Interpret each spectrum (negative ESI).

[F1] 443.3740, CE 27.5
443.374 (999, C26H51O5- (precursor)), 75.009 (805, C2H3O3-), 72.993 (143, C2HO3-), 73.029 (58, C3H5O2-), 76.012 (17)
Assignment: Best formula C26H52O5 as [M-H]-; not identified further.

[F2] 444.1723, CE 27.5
61.988 (999), 59.014 (89, C2H3O2-), 71.014 (38), 89.024 (29), 101.024 (28), 125.024 (22), 151.040 (22)
Assignment: The ion is best explained as C16H30NO13-.

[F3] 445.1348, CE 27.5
445.135 (999, C19H25O12- (precursor)), 85.029 (353, C4H5O2-), 75.009 (321, C2H3O3-), 113.024 (320, C5H5O3-), 71.014 (284, C3H3O2-), 59.014 (134, C2H3O2-), 99.009 (97, C4H3O3-), 101.024 (93, C4H5O3-), 87.009 (80, C3H3O3-), 127.040 (77, C6H7O3-), 72.993 (63, C2HO3-), 155.035 (59, C7H7O4-), 57.034 (58, C3H5O-), 103.004 (50, C3H3O4-), 73.030 (46, C3H5O2-), 111.046 (42, C6H7O2-), 83.013 (40, C4H3O2-), 175.024 (39, C6H7O6-)
Assignment: Ion C19H25O12-, likely [M-H]- of C19H26O12; structure open. Class: Organooxygen compounds.

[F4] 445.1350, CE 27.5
151.040 (999, C8H7O3-), 99.009 (105, C4H3O3-), 445.135 (101, C19H25O12- (precursor)), 121.030 (93, C7H5O2-), 101.024 (85, C4H5O3-), 91.019 (74), 93.035 (72, C6H5O-), 71.014 (55, C3H3O2-), 137.024 (52, C7H5O3-), 152.043 (49), 59.014 (48, C2H3O2-), 161.046 (41, C6H9O5-), 73.029 (40, C3H5O2-), 119.014 (38), 89.024 (30), 113.025 (27), 413.108 (21)
Assignment: Ion C19H25O12-, likely [M-H]- of C19H26O12; structure open.
Structure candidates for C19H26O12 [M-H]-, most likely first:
COC(=O)c1ccccc1OC1OC(CO)C(O)C(O)C1OC1OCC(O)(CO)C1O (in silico) 9%
Gaultherin, COC(=O)c1ccccc1OC1OC(COC2OCC(O)C(O)C2O)C(O)C(O)C1O 3%
none of these 88%

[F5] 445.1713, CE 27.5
445.173 (999, C20H29O11- (precursor)), 59.014 (951, C2H3O2-), 101.024 (559, C4H5O3-), 71.014 (542, C3H3O2-), 163.061 (447, C6H11O5-), 119.050 (435, C8H7O-), 73.029 (407, C3H5O2-), 89.024 (407, C3H5O3-), 205.072 (326, C8H13O6-), 85.030 (205, C4H5O2-), 103.040 (202, C4H7O3-), 87.009 (199, C3H3O3-), 143.035 (187, C6H7O4-), 119.035 (176, C4H7O4-), 131.035 (164, C5H7O4-), 115.040 (118, C5H7O3-), 113.024 (101, C5H5O3-), 299.114 (88, C14H19O7-)
Assignment: Ion C20H29O11-, likely [M-H]- of C20H30O11; structure open.
Structure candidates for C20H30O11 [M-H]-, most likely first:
CC1OC(OCC2OC(OCCc3ccc(O)cc3)C(O)C(O)C2O)C(O)C(O)C1O 44%
crosatoside B, CC1OC(OC2C(OCCc3ccc(O)cc3)OC(CO)C(O)C2O)C(O)C(O)C1O 4%
none of these 52%

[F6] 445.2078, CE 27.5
209.118 (999, C12H17O3-), 59.014 (414, C2H3O2-), 269.045 (122), 253.093 (117, C9H17O8-), 71.014 (87, C3H3O2-), 89.024 (77, C3H5O3-), 210.122 (68), 113.024 (66, C5H5O3-), 101.024 (64, C4H5O3-), 283.119 (52, C14H19O6-), 83.050 (47, C5H7O-), 239.129 (43, C13H19O4-), 85.029 (42, C4H5O2-), 163.113 (35), 119.035 (34), 161.046 (32), 87.009 (21), 61.988 (20)
Assignment: The ion is C21H33O10-.

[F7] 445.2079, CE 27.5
59.014 (999, C2H3O2-), 89.024 (208, C3H5O3-), 71.014 (177, C3H3O2-), 101.024 (134, C4H5O3-), 119.035 (93, C4H7O4-), 179.056 (78, C6H11O6-), 223.134 (67, C13H19O3-), 113.025 (65, C5H5O3-), 161.046 (65, C6H9O5-), 125.024 (59, C6H5O3-), 151.040 (38), 85.029 (37), 289.072 (34), 209.118 (28), 73.030 (23), 72.993 (22), 137.025 (22), 61.988 (20)
Assignment: Ion C21H33O10-, likely [M-H]- of C21H34O10; structure open. Class: Prenol lipids.
Structure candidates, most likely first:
CC(C=CC1(O)C(C)(C)CC(OC2OC(CO)C(O)C(O)C2O)CC1(C)O)=CC(=O)O as [M-H]- 5%
CC(=O)C=CC=C1C(C)(C)CC(OC2OC(CO)C(O)C(O)C2O)CC1(C)O as [M+HCOO]- 4%
CC(=CCC(COC1OC(CO)C(O)C(O)C1O)C(C)C(=O)O)CC1CC(C)C(=O)O1 as [M-H]- 3%
none of these 88%

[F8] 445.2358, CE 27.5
277.217 (999, C18H29O2-), 78.959 (194, O3P-), 445.236 (162, C22H38O7P- (precursor)), 167.011 (147, C4H8O5P-), 110.985 (139, CH4O4P-), 278.221 (99), 185.022 (36), 59.014 (28)
Assignment: Ion C22H38O7P-, likely [M-H]- of C22H39O7P; structure open. Class: Glycerophospholipids.
Structure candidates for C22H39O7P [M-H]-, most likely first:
CCC=CCC=CCC=CCCCCCCCC(=O)OCC(O)COP(=O)(O)OC (in silico) 13%
CCC=CCC=CCC=CCCCCCCCC(=O)OC(CO)COP(=O)(O)OC (in silico) 4%
none of these 83%

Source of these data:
Source given for the study: Saraca dives
MS platform: Q Exactive
Dataset: Reference metabolome of Saraca dives, several tissues, redundant spectra removed
